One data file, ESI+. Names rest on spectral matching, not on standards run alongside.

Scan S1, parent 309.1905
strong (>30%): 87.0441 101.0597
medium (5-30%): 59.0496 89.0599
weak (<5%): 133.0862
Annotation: Tentative composition C14H29O7+. Another ion of the same compound would help confirm this. It comes off at 3.1 min.
Fragment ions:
  59.0496: C3H7O+
  87.0441: C4H7O2+
  89.0599: C4H9O2+
  101.0597: C5H9O2+

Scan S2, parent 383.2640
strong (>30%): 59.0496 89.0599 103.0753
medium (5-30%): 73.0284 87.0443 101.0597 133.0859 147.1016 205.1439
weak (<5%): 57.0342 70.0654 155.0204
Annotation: Likely formula C18H38O8 ([M+H]+, ion C18H39O8+). Likely class: Organooxygen compounds. It comes off at 3.3 min.
Fragment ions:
  57.0342: C3H5O+
  59.0496: C3H7O+
  73.0284: C3H5O2+
  87.0443: C4H7O2+
  89.0599: C4H9O2+
  101.0597: C5H9O2+
  103.0753: C5H11O2+
  133.0859: C6H13O3+
  147.1016: C7H15O3+
  205.1439: C10H21O4+

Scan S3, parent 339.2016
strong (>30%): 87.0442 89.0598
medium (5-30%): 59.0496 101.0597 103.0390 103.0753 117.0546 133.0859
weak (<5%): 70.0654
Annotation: Likely formula C15H30O8 ([M+H]+, ion C15H31O8+). It comes off at 3.0 min.
Fragment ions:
  59.0496: C3H7O+
  87.0442: C4H7O2+
  89.0598: C4H9O2+
  101.0597: C5H9O2+
  103.0390: C4H7O3+
  103.0753: C5H11O2+
  117.0546: C5H9O3+
  133.0859: C6H13O3+
Candidates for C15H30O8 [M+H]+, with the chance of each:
  COCCOCCOCCOCCOCCOCCC(=O)OC: 10%
  CCOC(=O)COCCOCCOCCOCCOCCOC: 4%
  something else: 86%

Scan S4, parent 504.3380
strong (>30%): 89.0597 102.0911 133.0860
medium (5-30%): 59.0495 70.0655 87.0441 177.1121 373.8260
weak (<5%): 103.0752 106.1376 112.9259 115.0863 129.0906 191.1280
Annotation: Ion formula C22H50NO11+; adduct and structure open. Likely class: Organooxygen compounds. It comes off at 3.2 min.
Fragment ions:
  59.0495: C3H7O+
  87.0441: C4H7O2+
  89.0597: C4H9O2+
  103.0752: C5H11O2+
  129.0906: C7H13O2+
  133.0860: C6H13O3+
  177.1121: C8H17O4+
  191.1280: C9H19O4+

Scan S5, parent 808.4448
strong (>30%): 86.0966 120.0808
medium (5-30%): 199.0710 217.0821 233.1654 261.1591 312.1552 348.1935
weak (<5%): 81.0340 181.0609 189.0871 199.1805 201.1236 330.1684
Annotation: Likely formula C38H61N7O12 ([M+H]+, ion C38H62N7O12+). Likely class: Polypeptides. It comes off at 3.8 min.
Fragment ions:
  81.0340: C5H5O+
  86.0966: C5H12N+
  120.0808: C8H10N+
  181.0609: C8H9N2O3+
  189.0871: C7H13N2O4+
  199.0710: C8H11N2O4+
  199.1805: C11H23N2O+
  201.1236: C9H17N2O3+
  217.0821: C8H13N2O5+
  233.1654: C14H21N2O+
  261.1591: C15H21N2O2+
  312.1552: C14H22N3O5+
  330.1684: C15H20N7O2+
  348.1935: C19H22N7+

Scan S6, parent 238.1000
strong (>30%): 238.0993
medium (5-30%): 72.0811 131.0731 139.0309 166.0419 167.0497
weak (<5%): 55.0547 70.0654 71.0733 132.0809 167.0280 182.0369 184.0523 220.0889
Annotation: Ion formula C13H17ClNO+; adduct and structure open. Likely class: Oxazinanes. It comes off at 2.8 min.
Fragment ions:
  55.0547: C4H7+
  70.0654: C4H8N+
  72.0811: C4H10N+
  131.0731: C9H9N+•
  132.0809: C9H10N+
  139.0309: C8H8Cl+ (loss of C5H9NO)
  166.0419: C9H9ClN+ (loss of C4H8O)
  167.0497: C9H10ClN+•
  182.0369: C9H9ClNO+ (loss of C4H8)
  184.0523: C9H11ClNO+ (loss of C4H6)
  220.0889: C13H15ClN+ (loss of H2O)
  238.0993: precursor

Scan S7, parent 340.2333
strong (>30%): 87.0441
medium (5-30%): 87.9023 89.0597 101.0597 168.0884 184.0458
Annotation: Likely formula C15H30O7 ([M+NH4]+, ion C15H34NO7+). It comes off at 2.8 min.
Fragment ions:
  87.0441: C4H7O2+
  89.0597: C4H9O2+
  101.0597: C5H9O2+
  184.0458: C4H10NO7+

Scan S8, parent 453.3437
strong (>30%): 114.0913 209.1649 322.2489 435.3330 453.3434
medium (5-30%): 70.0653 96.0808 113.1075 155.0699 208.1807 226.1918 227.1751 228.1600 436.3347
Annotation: Ion formula C24H45N4O4+; adduct and structure open. Likely class: Lactams. It comes off at 2.9 min.
Fragment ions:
  70.0653: C4H8N+
  96.0808: C6H10N+
  113.1075: C6H13N2+
  114.0913: C6H12NO+
  155.0699: C8H11O3+
  208.1807: C12H22N3+
  209.1649: C12H21N2O+
  226.1918: C12H24N3O+
  227.1751: C12H23N2O2+
  228.1600: C12H22NO3+
  322.2489: C18H32N3O2+
  435.3330: C24H43N4O3+ (loss of H2O)
  453.3434: precursor

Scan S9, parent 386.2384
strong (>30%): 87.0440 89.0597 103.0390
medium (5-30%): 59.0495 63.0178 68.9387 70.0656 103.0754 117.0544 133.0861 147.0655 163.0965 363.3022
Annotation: Likely formula C16H32O9 ([M+NH4]+, ion C16H36NO9+). Likely class: Carboxylic acids and derivatives. It comes off at 2.9 min.
Fragment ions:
  59.0495: C3H7O+
  87.0440: C4H7O2+
  89.0597: C4H9O2+
  103.0390: C4H7O3+
  103.0754: C5H11O2+
  117.0544: C5H9O3+
  133.0861: C6H13O3+
  147.0655: C6H11O4+
  163.0965: C7H15O4+
Candidates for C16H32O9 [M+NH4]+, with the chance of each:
  COCCOCCOCCOCCOCCOCCOCC(=O)OC: 50%
  COCCOCCOCCOCCOCCOCCOCCC(=O)O: 8%
  something else: 42%

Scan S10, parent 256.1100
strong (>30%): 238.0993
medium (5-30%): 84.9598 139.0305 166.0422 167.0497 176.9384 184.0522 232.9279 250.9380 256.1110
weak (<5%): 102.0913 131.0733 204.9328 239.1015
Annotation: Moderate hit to Radafaxine, CC1NC(C)(C)COC1(O)c1cccc(Cl)c1; C13H18ClNO2 as [M+H]+. The formula is firmer than the structure. Alternative with the same formula: hydroxybupropion (CC(NC(C)(C)CO)C(=O)c1cccc(Cl)c1). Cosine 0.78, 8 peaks. It comes off at 2.8 min.
Fragment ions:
  139.0305: C8H8Cl+
  166.0422: C9H9ClN+ (loss of C4H10O2)
  184.0522: C9H11ClNO+ (loss of C4H8O)
  238.0993: C13H17ClNO+ (loss of H2O)
  256.1110: precursor

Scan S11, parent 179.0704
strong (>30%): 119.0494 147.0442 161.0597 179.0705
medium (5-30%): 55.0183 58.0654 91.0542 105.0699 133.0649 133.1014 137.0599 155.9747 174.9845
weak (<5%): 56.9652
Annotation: Level 2: Coniferyl aldehyde | C10H10O3 | [M+H]+ | COc1cc(C=CC=O)ccc1O. Compound class: Phenols. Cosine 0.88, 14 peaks. It comes off at 3.1 min.
Fragment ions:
  55.0183: C3H3O+
  91.0542: C7H7+ benzyl/tropylium
  105.0699: C8H9+ (loss of C2H2O3)
  119.0494: C8H7O+ (loss of C2H4O2)
  133.0649: C9H9O+ (loss of CH2O2)
  137.0599: C8H9O2+ (loss of C2H2O)
  147.0442: C9H7O2+ coumaroyl acylium
  161.0597: C10H9O2+ (loss of H2O)
  179.0705: precursor

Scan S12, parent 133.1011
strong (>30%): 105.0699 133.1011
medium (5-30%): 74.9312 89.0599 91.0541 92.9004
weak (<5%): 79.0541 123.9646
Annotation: Ion formula C10H13+; adduct and structure open. It comes off at 3.7 min.
Fragment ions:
  79.0541: C6H7+ (loss of C4H6)
  91.0541: C7H7+ (loss of C3H6)
  105.0699: C8H9+ (loss of C2H4)
  133.1011: precursor

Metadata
Organism or sample type: Homo sapiens
Instrument: Q Exactive
Sample metadata: time: 10:00 h; extract: 80% methanol; material: saliva
Title: SEED - Saliva Dataset
